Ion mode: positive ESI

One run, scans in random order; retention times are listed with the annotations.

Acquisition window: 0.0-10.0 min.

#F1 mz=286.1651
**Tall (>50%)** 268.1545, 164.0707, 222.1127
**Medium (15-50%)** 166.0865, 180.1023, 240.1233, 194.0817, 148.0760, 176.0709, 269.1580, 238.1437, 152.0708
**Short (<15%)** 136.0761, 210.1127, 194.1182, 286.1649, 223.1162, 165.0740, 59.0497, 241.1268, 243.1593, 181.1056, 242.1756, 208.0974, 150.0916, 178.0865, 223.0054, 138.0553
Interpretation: Ion formula C14H24NO5+; adduct and structure open. Confidence 0.95. RT = 3.5 min.
Fragment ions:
286.1649: C14H24NO5+ precursor
268.1545: C14H22NO4+ loss of H2O
243.1593: C13H23O4+ loss of HNCO
242.1756: C13H24NO3+ loss of CO2
240.1233: C12H18NO4+ loss of C2H6O
238.1437: C13H20NO3+ loss of CH4O2
222.1127: C12H16NO3+ loss of C2H8O2
210.1127: C11H16NO3+ loss of C3H8O2
208.0974: C11H14NO3+ loss of C3H10O2
194.1182: C11H16NO2+ loss of C3H8O3
180.1023: C10H14NO2+ loss of C4H10O3
166.0865: C9H12NO2+ loss of C5H12O3
152.0708: C8H10NO2+ loss of C6H14O3
150.0916: C9H12NO+ loss of C5H12O4
148.0760: C9H10NO+ loss of C5H14O4
138.0553: C7H8NO2+ loss of C7H16O3
136.0761: C8H10NO+ loss of C6H14O4
59.0497: C3H7O+

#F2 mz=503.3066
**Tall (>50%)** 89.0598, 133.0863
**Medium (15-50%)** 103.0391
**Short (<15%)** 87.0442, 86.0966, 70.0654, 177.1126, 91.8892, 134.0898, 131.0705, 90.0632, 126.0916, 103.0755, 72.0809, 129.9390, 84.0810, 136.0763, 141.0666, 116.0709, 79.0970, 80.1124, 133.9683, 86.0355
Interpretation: Level 3: C22H46O12 | [M+H]+ | undecaethylene glycol or isomer | OCCOCCOCCOCCOCCOCCOCCOCCOCCOCCOCCO. RT = 2.7 min.
Fragment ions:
177.1126: C8H17O4+
133.0863: C6H13O3+
131.0705: C6H11O3+
89.0598: C4H9O2+
87.0442: C4H7O2+

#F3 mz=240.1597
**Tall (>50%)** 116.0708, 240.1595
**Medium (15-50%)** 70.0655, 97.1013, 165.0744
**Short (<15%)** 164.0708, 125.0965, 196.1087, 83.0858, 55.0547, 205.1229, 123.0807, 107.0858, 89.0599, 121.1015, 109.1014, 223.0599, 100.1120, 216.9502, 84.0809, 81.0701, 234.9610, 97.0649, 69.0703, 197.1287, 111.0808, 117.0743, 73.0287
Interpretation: Likely formula C13H21NO3 ([M+H]+, ion C13H22NO3+). Class: Carboxylic acids and derivatives. Confidence 0.94. RT = 2.8 min.
Fragment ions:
240.1595: C13H22NO3+ precursor
205.1229: C13H17O2+ loss of H2O + NH3
125.0965: C8H13O+ loss of C5H9NO2
123.0807: C8H11O+ loss of C5H11NO2
121.1015: C9H13+ loss of C4H9NO3
116.0708: C5H10NO2+ loss of C8H12O
111.0808: C7H11O+ loss of C6H11NO2
109.1014: C8H13+ loss of C5H9NO3
107.0858: C8H11+ loss of C5H11NO3
100.1120: C6H14N+ loss of C7H8O3
97.1013: C7H13+ loss of C6H9NO3
97.0649: C6H9O+ loss of C7H13NO2
84.0809: C5H10N+ loss of C8H12O3
83.0858: C6H11+ loss of C7H11NO3
81.0701: C6H9+ loss of C7H13NO3
73.0287: C3H5O2+ loss of C10H17NO
70.0655: C4H8N+ loss of C9H14O3
69.0703: C5H9+ loss of C8H13NO3
55.0547: C4H7+ loss of C9H15NO3

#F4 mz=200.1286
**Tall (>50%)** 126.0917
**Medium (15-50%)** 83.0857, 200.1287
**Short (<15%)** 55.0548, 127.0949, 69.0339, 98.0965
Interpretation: Likely formula C10H17NO3 ([M+H]+, ion C10H18NO3+). Confidence 0.96. RT = 3.2 min.
Fragment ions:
200.1287: C10H18NO3+ precursor
126.0917: C7H12NO+ loss of C3H6O2
83.0857: C6H11+ loss of C4H7NO3
55.0548: C4H7+ loss of C6H11NO3

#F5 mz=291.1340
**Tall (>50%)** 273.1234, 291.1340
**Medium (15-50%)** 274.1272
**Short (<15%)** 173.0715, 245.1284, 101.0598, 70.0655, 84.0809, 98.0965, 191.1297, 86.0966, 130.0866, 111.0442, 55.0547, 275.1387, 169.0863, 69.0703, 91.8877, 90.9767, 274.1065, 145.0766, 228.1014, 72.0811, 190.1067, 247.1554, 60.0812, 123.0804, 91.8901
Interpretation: Ion formula C15H19N2O4+; adduct and structure open. Confidence 0.96. RT = 2.5 min.
Fragment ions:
291.1340: C15H19N2O4+ precursor
273.1234: C15H17N2O3+ loss of H2O
245.1284: C14H17N2O2+ loss of CH2O2
173.0715: C10H9N2O+ loss of C5H10O3
169.0863: C9H13O3+ loss of C6H6N2O
130.0866: C6H12NO2+ loss of C9H7NO2
111.0442: C6H7O2+ loss of C9H12N2O2
101.0598: C5H9O2+ loss of C10H10N2O2
98.0965: C6H12N+ loss of C9H7NO4
86.0966: C5H12N+
84.0809: C5H10N+
70.0655: C4H8N+
69.0703: C5H9+
55.0547: C4H7+

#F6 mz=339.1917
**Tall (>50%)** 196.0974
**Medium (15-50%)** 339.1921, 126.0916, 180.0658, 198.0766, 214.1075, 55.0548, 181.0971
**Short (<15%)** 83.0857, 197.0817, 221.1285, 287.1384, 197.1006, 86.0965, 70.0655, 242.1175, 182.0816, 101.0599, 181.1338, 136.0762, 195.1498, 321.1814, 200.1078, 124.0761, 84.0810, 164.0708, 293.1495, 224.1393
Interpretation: Tentative composition C17H27N2O5+. Another ion of the same compound would help confirm this. Confidence 0.59. RT = 2.6 min.
Fragment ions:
339.1921: C17H27N2O5+ precursor
321.1814: C17H25N2O4+ loss of H2O
293.1495: C15H21N2O4+ loss of C2H6O
287.1384: C16H19N2O3+ loss of CH8O2
242.1175: C15H16NO2+ loss of C2H11NO3
221.1285: C12H17N2O2+ loss of C5H10O3
214.1075: C10H16NO4+ loss of C7H11NO
198.0766: C9H12NO4+ loss of C8H15NO
197.0817: C10H13O4+ loss of C7H14N2O
196.0974: C10H14NO3+ loss of C7H13NO2
195.1498: C11H19N2O+ loss of C6H8O4
182.0816: C9H12NO3+ loss of C8H15NO2
181.1338: C10H17N2O+ loss of C7H10O4
181.0971: C9H13N2O2+ loss of C8H14O3
180.0658: C9H10NO3+ loss of C8H17NO2
164.0708: C9H10NO2+ loss of C8H17NO3
136.0762: C8H10NO+
126.0916: C7H12NO+
124.0761: C7H10NO+
101.0599: C5H9O2+
86.0965: C5H12N+
84.0810: C5H10N+
83.0857: C6H11+
70.0655: C4H8N+
55.0548: C4H7+

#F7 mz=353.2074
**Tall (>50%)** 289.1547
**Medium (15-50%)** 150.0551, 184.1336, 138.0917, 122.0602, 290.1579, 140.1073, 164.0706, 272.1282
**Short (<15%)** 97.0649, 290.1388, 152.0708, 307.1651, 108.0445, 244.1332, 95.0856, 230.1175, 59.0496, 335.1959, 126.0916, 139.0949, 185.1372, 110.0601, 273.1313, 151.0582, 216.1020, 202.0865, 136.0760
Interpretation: Tentative composition C18H29N2O5+. Confidence 0.56. RT = 3.2 min.
Fragment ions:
335.1959: C18H27N2O4+ loss of H2O
307.1651: C16H23N2O4+ loss of C2H6O
290.1388: C16H20NO4+ loss of C2H9NO
289.1547: C16H21N2O3+ loss of C2H8O2
272.1282: C16H18NO3+ loss of C2H11NO2
244.1332: C15H18NO2+ loss of C3H11NO3
184.1336: C10H18NO2+ loss of C8H11NO3
164.0706: C9H10NO2+ loss of C9H19NO3
152.0708: C8H10NO2+
150.0551: C8H8NO2+
140.1073: C8H14NO+
138.0917: C8H12NO+
126.0916: C7H12NO+
122.0602: C7H8NO+
108.0445: C6H6NO+
97.0649: C6H9O+
95.0856: C7H11+
59.0496: C3H7O+

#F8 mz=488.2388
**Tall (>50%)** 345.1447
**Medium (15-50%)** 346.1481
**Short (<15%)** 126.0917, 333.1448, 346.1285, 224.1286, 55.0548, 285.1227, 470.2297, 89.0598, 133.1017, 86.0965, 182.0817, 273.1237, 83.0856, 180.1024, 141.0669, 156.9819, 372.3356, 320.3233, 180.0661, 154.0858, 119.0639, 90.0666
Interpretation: Ion formula C25H34N3O7+; adduct and structure open. Class: Tetrapyrroles and derivatives. Confidence 0.95. RT = 3.3 min.
Fragment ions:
346.1285: C18H20NO6+ loss of C7H14N2O
345.1447: C18H21N2O5+ loss of C7H13NO2
333.1448: C17H21N2O5+ loss of C8H13NO2
285.1227: C16H17N2O3+
224.1286: C12H18NO3+
126.0917: C7H12NO+
55.0548: C4H7+

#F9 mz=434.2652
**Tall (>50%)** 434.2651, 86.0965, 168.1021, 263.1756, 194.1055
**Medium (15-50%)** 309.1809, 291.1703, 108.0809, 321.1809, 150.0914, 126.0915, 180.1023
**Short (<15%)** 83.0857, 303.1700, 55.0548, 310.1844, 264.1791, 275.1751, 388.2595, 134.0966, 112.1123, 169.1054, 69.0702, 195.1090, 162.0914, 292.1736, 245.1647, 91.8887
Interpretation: Ion formula C23H36N3O5+; adduct and structure open. Confidence 0.98. RT = 3.2 min.
Fragment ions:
434.2651: C23H36N3O5+ precursor
388.2595: C22H34N3O3+ loss of CH2O2
321.1809: C17H25N2O4+ loss of C6H11NO
309.1809: C16H25N2O4+ loss of C7H11NO
303.1700: C17H23N2O3+ loss of C6H13NO2
291.1703: C16H23N2O3+ loss of C7H13NO2
275.1751: C16H23N2O2+ loss of C7H13NO3
263.1756: C15H23N2O2+ loss of C8H13NO3
245.1647: C15H21N2O+ loss of C8H15NO4
194.1055: C10H14N2O2+•
180.1023: C10H14NO2+
168.1021: C9H14NO2+
162.0914: C10H12NO+
150.0914: C9H12NO+
134.0966: C9H12N+
126.0915: C7H12NO+
112.1123: C7H14N+
108.0809: C7H10N+
86.0965: C5H12N+
83.0857: C6H11+
69.0702: C5H9+
55.0548: C4H7+

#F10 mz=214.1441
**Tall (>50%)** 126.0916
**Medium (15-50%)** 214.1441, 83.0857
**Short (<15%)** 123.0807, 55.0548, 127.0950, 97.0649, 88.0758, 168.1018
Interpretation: Ion formula C11H20NO3+; adduct and structure open. Confidence 1.00. RT = 3.4 min.
Fragment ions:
214.1441: C11H20NO3+ precursor
126.0916: C7H12NO+ loss of C4H8O2
123.0807: C8H11O+ loss of C3H9NO2
97.0649: C6H9O+ loss of C5H11NO2
83.0857: C6H11+ loss of C5H9NO3
55.0548: C4H7+ loss of C7H13NO3

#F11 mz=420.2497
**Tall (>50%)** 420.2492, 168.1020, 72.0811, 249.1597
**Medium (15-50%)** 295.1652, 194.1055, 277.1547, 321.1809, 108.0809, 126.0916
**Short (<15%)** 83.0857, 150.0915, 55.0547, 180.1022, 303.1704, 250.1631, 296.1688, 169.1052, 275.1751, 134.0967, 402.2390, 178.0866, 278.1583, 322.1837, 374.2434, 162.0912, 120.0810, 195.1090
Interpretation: Ion formula C22H34N3O5+; adduct and structure open. Confidence 0.98. RT = 3.1 min.
Fragment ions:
420.2492: C22H34N3O5+ precursor
402.2390: C22H32N3O4+ loss of H2O
374.2434: C21H32N3O3+ loss of CH2O2
321.1809: C17H25N2O4+ loss of C5H9NO
303.1704: C17H23N2O3+ loss of C5H11NO2
295.1652: C15H23N2O4+ loss of C7H11NO
277.1547: C15H21N2O3+ loss of C7H13NO2
275.1751: C16H23N2O2+ loss of C6H11NO3
249.1597: C14H21N2O2+ loss of C8H13NO3
194.1055: C10H14N2O2+•
180.1022: C10H14NO2+
178.0866: C10H12NO2+
168.1020: C9H14NO2+
162.0912: C10H12NO+
150.0915: C9H12NO+
134.0967: C9H12N+
126.0916: C7H12NO+
120.0810: C8H10N+
108.0809: C7H10N+
83.0857: C6H11+
72.0811: C4H10N+
55.0547: C4H7+

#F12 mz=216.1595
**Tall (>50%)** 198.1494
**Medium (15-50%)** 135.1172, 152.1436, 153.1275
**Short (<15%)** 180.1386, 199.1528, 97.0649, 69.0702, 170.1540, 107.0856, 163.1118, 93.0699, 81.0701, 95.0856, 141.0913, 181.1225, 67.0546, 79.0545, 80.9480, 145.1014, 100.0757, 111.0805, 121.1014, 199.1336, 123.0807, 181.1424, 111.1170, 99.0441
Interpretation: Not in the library, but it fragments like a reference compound (CCCC(C)CC(CN)CC(=O)O) offset by +27.9949 = +CO. Formula C11H21NO3, [M+H]+. The link is tentative. RT = 3.2 min.
Fragment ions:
199.1336: C11H19O3+ loss of NH3
198.1494: C11H20NO2+ loss of H2O
181.1225: C11H17O2+ loss of H2O + NH3
180.1386: C11H18NO+ loss of 2 H2O
170.1540: C10H20NO+ loss of CH2O2
163.1118: C11H15O+ loss of 2 H2O + NH3
153.1275: C10H17O+ loss of CH5NO2
152.1436: C10H18N+ loss of CH2O2 + H2O
135.1172: C10H15+ loss of CH7NO3
123.0807: C8H11O+ loss of C3H11NO2
111.1170: C8H15+ loss of C3H7NO3
111.0805: C7H11O+ loss of C4H11NO2
107.0856: C8H11+ loss of C3H11NO3
100.0757: C5H10NO+ loss of C6H12O2
99.0441: C5H7O2+ loss of C6H15NO
97.0649: C6H9O+ loss of C5H13NO2
95.0856: C7H11+ loss of C4H11NO3
93.0699: C7H9+ loss of C4H13NO3
81.0701: C6H9+ loss of C5H13NO3
79.0545: C6H7+ loss of C5H15NO3
69.0702: C5H9+ loss of C6H13NO3
67.0546: C5H7+ loss of C6H15NO3

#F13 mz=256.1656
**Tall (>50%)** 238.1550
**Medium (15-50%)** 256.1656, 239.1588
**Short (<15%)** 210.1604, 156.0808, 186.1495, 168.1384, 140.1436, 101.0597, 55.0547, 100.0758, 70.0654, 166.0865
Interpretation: Likely formula C12H21N3O3 ([M+H]+, ion C12H22N3O3+). Class: Carboxylic acids and derivatives. Confidence 0.96. RT = 2.5 min.
Fragment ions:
256.1656: C12H22N3O3+ precursor
238.1550: C12H20N3O2+ loss of H2O
210.1604: C11H20N3O+ loss of CH2O2
156.0808: C11H10N+ loss of CH12N2O3

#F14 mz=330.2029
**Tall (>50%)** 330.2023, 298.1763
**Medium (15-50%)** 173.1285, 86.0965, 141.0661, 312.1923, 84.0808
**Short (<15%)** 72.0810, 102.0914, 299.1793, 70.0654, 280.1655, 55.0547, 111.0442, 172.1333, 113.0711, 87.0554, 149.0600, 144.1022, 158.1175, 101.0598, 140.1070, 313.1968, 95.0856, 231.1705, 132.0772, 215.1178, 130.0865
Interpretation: Ion formula C15H28N3O5+; adduct and structure open. Confidence 0.97. RT = 2.6 min.
Fragment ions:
330.2023: C15H28N3O5+ precursor
312.1923: C15H26N3O4+ loss of H2O
298.1763: C14H24N3O4+ loss of CH4O
280.1655: C14H22N3O3+ loss of CH6O2
231.1705: C11H23N2O3+ loss of C4H5NO2
215.1178: C13H15N2O+ loss of C2H13NO4
173.1285: C8H17N2O2+ loss of C7H11NO3
172.1333: C9H18NO2+ loss of C6H10N2O3
158.1175: C8H16NO2+ loss of C7H12N2O3
149.0600: C9H9O2+ loss of C6H19N3O3
144.1022: C7H14NO2+ loss of C8H14N2O3
141.0661: C6H9N2O2+ loss of C9H19NO3
140.1070: C8H14NO+ loss of C7H14N2O4
132.0772: C4H10N3O2+ loss of C11H18O3
130.0865: C6H12NO2+
113.0711: C5H9N2O+
111.0442: C6H7O2+
102.0914: C5H12NO+
101.0598: C5H9O2+
95.0856: C7H11+
87.0554: C3H7N2O+
86.0965: C5H12N+
84.0808: C5H10N+
72.0810: C4H10N+
70.0654: C4H8N+
55.0547: C4H7+

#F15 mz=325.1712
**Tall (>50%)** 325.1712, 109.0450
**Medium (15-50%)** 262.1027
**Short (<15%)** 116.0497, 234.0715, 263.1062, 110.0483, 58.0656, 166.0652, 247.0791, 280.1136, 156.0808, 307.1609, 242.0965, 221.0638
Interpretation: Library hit: Citalopram; C20H21FN2O; [M+H]+; C(#N)c1ccc2c(c1)COC2(CCCN(C)C)c1ccc(F)cc1. Class: Benzenoids > Benzene and substituted derivatives. RT = 3.4 min.
Fragment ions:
325.1712: C20H22FN2O+ precursor
307.1609: C20H20FN2+ loss of H2O
280.1136: C18H15FNO+ loss of C2H7N
262.1027: C18H13FN+ loss of C2H9NO
166.0652: C12H8N+ loss of C8H14FNO
156.0808: C11H10N+ loss of C9H12FNO
116.0497: C8H6N+
109.0450: C7H6F+ fluorobenzyl
58.0656: C3H8N+ dimethyliminium

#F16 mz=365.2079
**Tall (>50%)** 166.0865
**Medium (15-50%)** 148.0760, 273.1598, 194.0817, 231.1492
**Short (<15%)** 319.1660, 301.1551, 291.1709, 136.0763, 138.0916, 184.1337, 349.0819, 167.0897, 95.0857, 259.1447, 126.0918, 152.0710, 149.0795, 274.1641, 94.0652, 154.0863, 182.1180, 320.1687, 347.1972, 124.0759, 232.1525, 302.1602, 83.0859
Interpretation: Tentative composition C19H29N2O5+. Confidence 0.75. RT = 3.5 min.
Fragment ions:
319.1660: C17H23N2O4+ loss of C2H6O
301.1551: C17H21N2O3+ loss of C2H8O2
291.1709: C16H23N2O3+ loss of C3H6O2
273.1598: C16H21N2O2+ loss of C3H8O3
259.1447: C15H19N2O2+ loss of C4H10O3
231.1492: C14H19N2O+ loss of C5H10O4
194.0817: C10H12NO3+ loss of C9H17NO2
184.1337: C10H18NO2+ loss of C9H11NO3
166.0865: C9H12NO2+ loss of C10H17NO3
152.0710: C8H10NO2+
148.0760: C9H10NO+
138.0916: C8H12NO+
136.0763: C8H10NO+
126.0918: C7H12NO+
95.0857: C7H11+

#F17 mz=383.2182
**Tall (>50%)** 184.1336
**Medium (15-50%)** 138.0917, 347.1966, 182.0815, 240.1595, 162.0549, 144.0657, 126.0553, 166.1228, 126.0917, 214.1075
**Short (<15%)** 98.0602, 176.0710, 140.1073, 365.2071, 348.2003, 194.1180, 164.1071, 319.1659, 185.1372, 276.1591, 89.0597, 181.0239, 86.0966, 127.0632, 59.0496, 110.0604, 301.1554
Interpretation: Tentative composition C19H31N2O6+. Confidence 0.59. RT = 3.0 min.
Fragment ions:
365.2071: C19H29N2O5+ loss of H2O
347.1966: C19H27N2O4+ loss of 2 H2O
319.1659: C17H23N2O4+ loss of C2H8O2
301.1554: C17H21N2O3+ loss of C2H10O3
276.1591: C16H22NO3+ loss of C3H9NO3
240.1595: C13H22NO3+ loss of C6H9NO3
214.1075: C10H16NO4+ loss of C9H15NO2
194.1180: C11H16NO2+ loss of C8H15NO4
184.1336: C10H18NO2+ loss of C9H13NO4
182.0815: C9H12NO3+
181.0239: C7H5N2O4+
176.0710: C10H10NO2+
166.1228: C10H16NO+
164.1071: C10H14NO+
162.0549: C9H8NO2+
144.0657: C6H10NO3+
140.1073: C8H14NO+
138.0917: C8H12NO+
126.0917: C7H12NO+
126.0553: C6H8NO2+
110.0604: C6H8NO+
98.0602: C5H8NO+
89.0597: C4H9O2+
86.0966: C5H12N+
59.0496: C3H7O+

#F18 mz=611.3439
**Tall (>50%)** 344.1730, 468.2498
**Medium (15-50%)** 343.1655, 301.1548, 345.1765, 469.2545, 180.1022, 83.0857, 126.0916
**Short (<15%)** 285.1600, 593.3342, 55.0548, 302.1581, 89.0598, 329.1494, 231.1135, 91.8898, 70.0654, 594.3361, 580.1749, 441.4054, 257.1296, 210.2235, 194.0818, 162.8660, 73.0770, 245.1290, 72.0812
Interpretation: Likely formula C33H46N4O7 ([M+H]+, ion C33H47N4O7+). Confidence 0.95. RT = 3.2 min.
Fragment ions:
593.3342: C33H45N4O6+ loss of H2O
468.2498: C26H34N3O5+ loss of C7H13NO2
344.1730: C19H24N2O4+•
343.1655: C19H23N2O4+
329.1494: C18H21N2O4+
301.1548: C17H21N2O3+
285.1600: C17H21N2O2+
257.1296: C15H17N2O2+
245.1290: C14H17N2O2+
231.1135: C13H15N2O2+
194.0818: C10H12NO3+
180.1022: C10H14NO2+
126.0916: C7H12NO+
83.0857: C6H11+
73.0770: C3H9N2+
72.0812: C4H10N+
70.0654: C4H8N+
55.0548: C4H7+

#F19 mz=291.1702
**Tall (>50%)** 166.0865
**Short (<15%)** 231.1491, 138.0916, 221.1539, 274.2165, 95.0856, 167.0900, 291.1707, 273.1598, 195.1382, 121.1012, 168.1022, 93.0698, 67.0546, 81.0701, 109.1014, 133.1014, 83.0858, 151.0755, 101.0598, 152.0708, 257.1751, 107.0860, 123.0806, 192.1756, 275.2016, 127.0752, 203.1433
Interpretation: Likely formula C16H22N2O3 ([M+H]+, ion C16H23N2O3+). Confidence 0.82. RT = 3.4 min.
Fragment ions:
291.1707: C16H23N2O3+ precursor
231.1491: C14H19N2O+ loss of C2H4O2
221.1539: C14H21O2+ loss of C2H2N2O
166.0865: C9H12NO2+ loss of C7H11NO
138.0916: C8H12NO+ loss of C8H11NO2
95.0856: C7H11+ loss of C9H12N2O3
Structure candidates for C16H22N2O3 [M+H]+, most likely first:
CCC1=C(C)C(Cc2[nH]cc(CCC(=O)O)c2C)NC1=O (23%)
CCC1=C(C)C(=O)NC1Cc1[nH]cc(CCC(=O)O)c1C (21%)
something else (56%)

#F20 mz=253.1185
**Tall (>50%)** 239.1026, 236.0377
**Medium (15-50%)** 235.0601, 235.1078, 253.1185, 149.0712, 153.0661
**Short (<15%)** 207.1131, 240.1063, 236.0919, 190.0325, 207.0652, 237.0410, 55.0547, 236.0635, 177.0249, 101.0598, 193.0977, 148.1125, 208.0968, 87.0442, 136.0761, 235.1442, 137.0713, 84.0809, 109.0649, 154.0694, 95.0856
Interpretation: Likely formula C12H16N2O4 ([M+H]+, ion C12H17N2O4+). Confidence 0.94. RT = 2.6 min.
Fragment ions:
253.1185: C12H17N2O4+ precursor
239.1026: C11H15N2O4+ loss of CH2
236.0919: C12H14NO4+ loss of NH3
235.1078: C12H15N2O3+ loss of H2O
208.0968: C11H14NO3+ loss of CH3NO
207.1131: C11H15N2O2+ loss of CH2O2
207.0652: C11H11O4+ loss of CH6N2
193.0977: C10H13N2O2+ loss of C2H4O2
153.0661: C7H9N2O2+ loss of C5H8O2
149.0712: C8H9N2O+ loss of C4H8O3
148.1125: C10H14N+ loss of C2H3NO4
136.0761: C8H10NO+ loss of C4H7NO3
101.0598: C5H9O2+ loss of C7H8N2O2
87.0442: C4H7O2+ loss of C8H10N2O2
55.0547: C4H7+ loss of C8H10N2O4

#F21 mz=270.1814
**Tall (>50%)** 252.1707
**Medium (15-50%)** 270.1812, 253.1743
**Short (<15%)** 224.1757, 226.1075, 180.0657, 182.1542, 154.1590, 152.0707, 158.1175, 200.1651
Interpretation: Likely formula C13H23N3O3 ([M+H]+, ion C13H24N3O3+). Confidence 0.84. RT = 2.8 min.
Fragment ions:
270.1812: C13H24N3O3+ precursor
252.1707: C13H22N3O2+ loss of H2O
224.1757: C12H22N3O+ loss of CH2O2
